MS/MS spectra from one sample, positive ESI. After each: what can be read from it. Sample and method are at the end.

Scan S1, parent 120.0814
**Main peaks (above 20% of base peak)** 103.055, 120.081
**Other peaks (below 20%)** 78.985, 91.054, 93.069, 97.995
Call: Composition C8H10N+; not identified further. May be an in-source fragment. Confidence 0.92. RT = 242 s

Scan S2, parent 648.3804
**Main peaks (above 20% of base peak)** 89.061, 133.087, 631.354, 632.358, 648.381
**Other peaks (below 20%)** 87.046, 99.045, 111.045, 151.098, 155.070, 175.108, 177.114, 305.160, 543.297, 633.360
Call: C28H58NO15+; most likely C28H54O15 as [M+NH4]+. No structure assigned. Confidence 0.93. RT = 259 s.
Possible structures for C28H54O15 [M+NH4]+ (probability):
OCCOCCOCCOCCOCCOCCOC1COC2C(OCCOCCOCCOCCOCCO)COC12 (in silico): 8%
O=C(O)CCCCC(=O)OCCOCCOCCOCCOCCOCCOCCOCCOCCOCCOCCO: 5%
none of these: 87%

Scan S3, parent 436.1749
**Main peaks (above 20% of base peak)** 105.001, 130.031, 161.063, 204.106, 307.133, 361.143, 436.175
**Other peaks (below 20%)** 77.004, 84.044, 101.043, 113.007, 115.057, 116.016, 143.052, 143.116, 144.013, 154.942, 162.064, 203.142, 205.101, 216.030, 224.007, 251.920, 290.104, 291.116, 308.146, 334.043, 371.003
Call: Assigned ions: 361.143 C15H25N2O6S+, 307.133 C12H23N2O5S+, 290.104 C15H16NO5+, 204.106 C9H18NO2S+, 161.063 C7H13O2S+, 105.001 C3H5O2S+. C17H30N3O8S+; most likely C17H29N3O8S as [M+H]+. No structure assigned. Class: Carboxylic acids and derivatives. Confidence 0.91. RT = 258 s.
Possible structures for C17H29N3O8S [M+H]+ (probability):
CCCCOC(=O)CCSCC(NC(=O)CCC(N)C(=O)O)C(=O)NCC(=O)O (in silico): 22%
none of these: 78%

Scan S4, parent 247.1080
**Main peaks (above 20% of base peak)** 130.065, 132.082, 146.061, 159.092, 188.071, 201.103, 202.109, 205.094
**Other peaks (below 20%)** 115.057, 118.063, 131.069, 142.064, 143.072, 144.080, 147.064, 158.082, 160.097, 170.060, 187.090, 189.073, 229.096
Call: Peaks explained: 201.103 C12H13N2O+, 188.071 C11H10NO2+, 159.092 C10H11N2+, 130.065 C9H8N+. N-Acetyltryptophan, C13H14N2O3, [M+H]+, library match (level 2). SMILES CC(O)=NC(Cc1c[nH]c2ccccc12)C(=O)O Stereochemistry is not determined. Class: Organic acids and derivatives > Carboxylic acids and derivatives. RT = 254 s

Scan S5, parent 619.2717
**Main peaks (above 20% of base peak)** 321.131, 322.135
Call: Composition C30H44NaO12+; not identified further. Confidence 0.91. RT = 266 s

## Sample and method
Organism: Mus musculus
Mass spectrometer: maXis 4G
Preparation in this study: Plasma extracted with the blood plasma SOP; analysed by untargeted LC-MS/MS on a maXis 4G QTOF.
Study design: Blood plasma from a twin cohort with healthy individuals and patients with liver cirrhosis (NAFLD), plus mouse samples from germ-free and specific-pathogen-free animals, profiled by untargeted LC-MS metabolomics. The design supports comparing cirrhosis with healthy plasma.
Group: specific-pathogen-free mouse
Data set: Nobel twin study blood plasma
Accession: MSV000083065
